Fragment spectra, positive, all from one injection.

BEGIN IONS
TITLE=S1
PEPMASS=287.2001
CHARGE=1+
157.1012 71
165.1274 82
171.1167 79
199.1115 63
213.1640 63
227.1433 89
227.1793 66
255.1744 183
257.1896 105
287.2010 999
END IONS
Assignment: Composition C19H27O2+; not identified further. RT = 9.8 min.
Peak formulas, by exact mass: 287.2010 precursor; 255.1744 C18H23O+ (CH4O lost); 227.1793 C17H23+ (C2H4O2 lost); 227.1433 C16H19O+ (C3H8O lost); 213.1640 C16H21+ (C3H6O2 lost); 199.1115 C14H15O+ (C5H12O lost); 171.1167 C13H15+ (C6H12O2 lost); 165.1274 C11H17O+ (C8H10O lost)

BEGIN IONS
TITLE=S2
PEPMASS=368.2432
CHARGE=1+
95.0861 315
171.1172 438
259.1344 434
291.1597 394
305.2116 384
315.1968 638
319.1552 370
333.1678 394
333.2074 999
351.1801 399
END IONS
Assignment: C20H34NO5+; most likely C20H30O5 as [M+NH4]+. No structure assigned. RT = 9.8 min.
Peak formulas, by exact mass: 333.2074 C20H29O4+ (H2O + NH3 lost); 315.1968 C20H27O3+ (2 H2O + NH3 lost); 305.2116 C19H29O3+ (CH5NO2 lost); 291.1597 C17H23O4+ (C3H11NO lost); 171.1172 C13H15+ (C7H19NO5 lost); 95.0861 C7H11+

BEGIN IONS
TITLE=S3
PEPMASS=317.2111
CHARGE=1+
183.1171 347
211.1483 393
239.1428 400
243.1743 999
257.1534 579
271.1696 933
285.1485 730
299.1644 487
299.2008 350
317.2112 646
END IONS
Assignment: Composition C20H29O3+; not identified further. RT = 9.8 min.
Peak formulas, by exact mass: 317.2112 precursor; 299.2008 C20H27O2+ (H2O lost); 271.1696 C18H23O2+ (C2H6O lost); 257.1534 C17H21O2+ (C3H8O lost); 243.1743 C17H23O+ (C3H6O2 lost); 239.1428 C17H19O+ (C3H10O2 lost); 211.1483 C16H19+ (C4H10O3 lost); 183.1171 C14H15+ (C6H14O3 lost)

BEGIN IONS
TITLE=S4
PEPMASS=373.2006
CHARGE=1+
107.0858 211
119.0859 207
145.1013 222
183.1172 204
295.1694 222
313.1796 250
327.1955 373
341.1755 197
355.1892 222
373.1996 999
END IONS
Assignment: Unknown. RT = 9.8 min

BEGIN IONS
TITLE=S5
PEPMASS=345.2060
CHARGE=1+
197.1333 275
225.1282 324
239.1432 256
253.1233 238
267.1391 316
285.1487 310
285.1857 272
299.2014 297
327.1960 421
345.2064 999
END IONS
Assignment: Composition C21H29O4+; not identified further. RT = 9.9 min.
Peak formulas, by exact mass: 345.2064 precursor; 327.1960 C21H27O3+ (H2O lost); 299.2014 C20H27O2+ (CH2O2 lost); 285.1857 C19H25O2+ (C2H4O2 lost); 285.1487 C18H21O3+ (C3H8O lost); 267.1391 C18H19O2+ (C3H10O2 lost); 239.1432 C17H19O+ (C4H10O3 lost); 225.1282 C16H17O+ (C5H12O3 lost); 197.1333 C15H17+ (C6H12O4 lost)

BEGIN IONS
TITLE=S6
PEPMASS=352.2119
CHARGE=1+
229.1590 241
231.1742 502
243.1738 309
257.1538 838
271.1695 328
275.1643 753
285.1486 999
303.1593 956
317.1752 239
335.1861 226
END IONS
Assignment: Composition C19H30NO5+; not identified further. RT = 9.9 min.
Peak formulas, by exact mass: 335.1861 C19H27O5+ (NH3 lost); 317.1752 C19H25O4+ (H2O + NH3 lost); 303.1593 C18H23O4+ (CH7NO lost); 285.1486 C18H21O3+ (CH9NO2 lost); 275.1643 C17H23O3+ (C2H7NO2 lost); 271.1695 C18H23O2+ (CH7NO3 lost); 257.1538 C17H21O2+ (C2H9NO3 lost); 231.1742 C16H23O+ (C3H7NO4 lost); 229.1590 C16H21O+ (C3H9NO4 lost)

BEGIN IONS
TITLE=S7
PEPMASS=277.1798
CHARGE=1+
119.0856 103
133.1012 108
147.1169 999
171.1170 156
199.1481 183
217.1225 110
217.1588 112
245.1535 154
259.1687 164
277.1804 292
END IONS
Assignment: Composition C17H25O3+; not identified further. RT = 9.9 min.
Peak formulas, by exact mass: 277.1804 precursor; 245.1535 C16H21O2+ (CH4O lost); 217.1588 C15H21O+ (C2H4O2 lost); 217.1225 C14H17O2+ (C3H8O lost); 199.1481 C15H19+ (C2H6O3 lost); 171.1170 C13H15+ (C4H10O3 lost); 147.1169 C11H15+ (C6H10O3 lost); 133.1012 C10H13+ (C7H12O3 lost); 119.0856 C9H11+ (C8H14O3 lost)

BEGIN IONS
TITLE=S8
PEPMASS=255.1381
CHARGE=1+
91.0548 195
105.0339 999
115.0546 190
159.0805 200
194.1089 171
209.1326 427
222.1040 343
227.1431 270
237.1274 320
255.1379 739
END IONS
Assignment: Composition C17H19O2+; not identified further. RT = 9.9 min.
Peak formulas, by exact mass: 255.1379 precursor; 237.1274 C17H17O+ (H2O lost); 227.1431 C16H19O+ (CO lost); 222.1040 C16H14O+•; 209.1326 C16H17+ (CH2O2 lost); 194.1089 C15H14+•; 159.0805 C11H11O+ (C6H8O lost); 115.0546 C9H7+ (C8H12O2 lost); 105.0339 C7H5O+ (C10H14O lost); 91.0548 C7H7+ (C10H12O2 lost)

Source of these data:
Source given for the study: environmental samples
Acquired on: Q Exactive
Preparation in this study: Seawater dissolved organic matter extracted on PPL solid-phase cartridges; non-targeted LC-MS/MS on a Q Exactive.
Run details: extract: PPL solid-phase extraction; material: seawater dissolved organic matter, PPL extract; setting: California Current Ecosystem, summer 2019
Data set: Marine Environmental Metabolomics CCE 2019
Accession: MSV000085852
